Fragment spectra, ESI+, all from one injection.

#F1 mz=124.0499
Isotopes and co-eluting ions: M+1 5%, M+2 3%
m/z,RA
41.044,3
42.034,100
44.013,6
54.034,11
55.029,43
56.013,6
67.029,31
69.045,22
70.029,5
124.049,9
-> The ion is C5H6N3O+. (p = 1.00). Eluted at 5.0 min. CE 20.
Peaks:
42.034: C2H4N+ (loss of C3H2N2O)
44.013: CH2NO+ (loss of C4H4N2)
54.034: C3H4N+ (loss of C2H2N2O)
55.029: C2H3N2+ (loss of C3H3NO)
56.013: C2H2NO+ (loss of C3H4N2)
67.029: C3H3N2+ (loss of C2H3NO)
69.045: C3H5N2+ (loss of C2HNO)
70.029: C3H4NO+ (loss of C2H2N2)
124.049: C5H6N3O+ (precursor)

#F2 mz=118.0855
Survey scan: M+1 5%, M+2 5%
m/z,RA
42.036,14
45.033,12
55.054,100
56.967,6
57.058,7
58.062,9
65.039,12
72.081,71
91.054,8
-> The ion is C5H12NO2+. Class: Carboxylic acids and derivatives. Possibly formed in the source. (p = 1.00). Eluted at 5.0 min. CE 20.
Peaks:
45.033: C2H5O+ (loss of C3H7NO)
55.054: C4H7+ (loss of CH5NO2)
65.039: C5H5+ (loss of 2 H2O + NH3)
72.081: C4H10N+ (loss of CH2O2)

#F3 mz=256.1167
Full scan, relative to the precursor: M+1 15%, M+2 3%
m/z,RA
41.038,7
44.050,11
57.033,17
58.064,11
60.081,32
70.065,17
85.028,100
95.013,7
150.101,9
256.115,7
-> The ion is C12H18NO5+. (p = 0.96). Eluted at 5.0 min. CE 20.
Peaks:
41.038: C3H5+
44.050: C2H6N+
57.033: C3H5O+ (loss of C9H13NO4)
58.064: C3H8N+ (loss of C9H10O5)
60.081: C3H10N+ (loss of C9H8O5)
70.065: C4H8N+ (loss of C8H10O5)
85.028: C4H5O2+ (loss of C8H13NO3)
95.013: C5H3O2+ (loss of C7H15NO3)
256.115: C12H18NO5+ (precursor)
Structure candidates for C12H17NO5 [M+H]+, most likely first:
2-furoylcarnitine, C[N+](C)(C)CC(CC(=O)[O-])OC(=O)c1ccco1, p=0.52
something else, p=0.48

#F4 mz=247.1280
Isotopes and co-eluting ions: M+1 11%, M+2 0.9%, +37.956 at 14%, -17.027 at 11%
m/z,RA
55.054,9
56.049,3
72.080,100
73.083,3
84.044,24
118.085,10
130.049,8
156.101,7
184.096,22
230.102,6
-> The ion is C10H19N2O5+. Class: Carboxylic acids and derivatives. (p = 1.00). Eluted at 5.0 min. CE 20.
Peaks:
55.054: C4H7+ (loss of C6H12N2O5)
72.080: C4H10N+ (loss of C6H9NO5)
84.044: C4H6NO+ (loss of C6H13NO4)
118.085: C5H12NO2+ (loss of C5H7NO3)
130.049: C5H8NO3+ (loss of C5H11NO2)
156.101: C8H14NO2+ (loss of C2H5NO3)
184.096: C9H14NO3+ (loss of CH5NO2)
230.102: C10H16NO5+ (loss of NH3)

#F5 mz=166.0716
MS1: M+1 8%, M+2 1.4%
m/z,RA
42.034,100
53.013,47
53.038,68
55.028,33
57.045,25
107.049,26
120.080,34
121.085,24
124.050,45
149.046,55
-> The ion is C6H8N5O+. (p = 0.97). Eluted at 5.0 min. CE 20.
Peaks:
42.034: C2H4N+ (loss of C4H4N4O)
53.013: C2HN2+ (loss of C4H7N3O)
55.028: C2H3N2+ (loss of C4H5N3O)
57.045: C2H5N2+ (loss of C4H3N3O)
124.050: C5H6N3O+ (loss of CH2N2)
149.046: C6H5N4O+ (loss of NH3)
Structure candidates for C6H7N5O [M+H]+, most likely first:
7-MeG, Cn1cnc2nc(N)nc(O)c21, p=0.30
9-Methylguanine, Cn1cnc2c(O)nc(N)nc21, p=0.11
Cn1c(=O)[nH]c2[nH]cnc2c1=N, p=0.06
1-Methylguanine, Cn1c(N)nc2nc[nH]c2c1=O, p=0.05
2-amino-7,8-dihydro-3H-pteridin-4-one, Nc1nc2c(c(=O)[nH]1)N=CCN2, p=0.04
something else, p=0.44

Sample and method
Organism: Homo sapiens
MS platform: Bruker TIMS tof MS
Sample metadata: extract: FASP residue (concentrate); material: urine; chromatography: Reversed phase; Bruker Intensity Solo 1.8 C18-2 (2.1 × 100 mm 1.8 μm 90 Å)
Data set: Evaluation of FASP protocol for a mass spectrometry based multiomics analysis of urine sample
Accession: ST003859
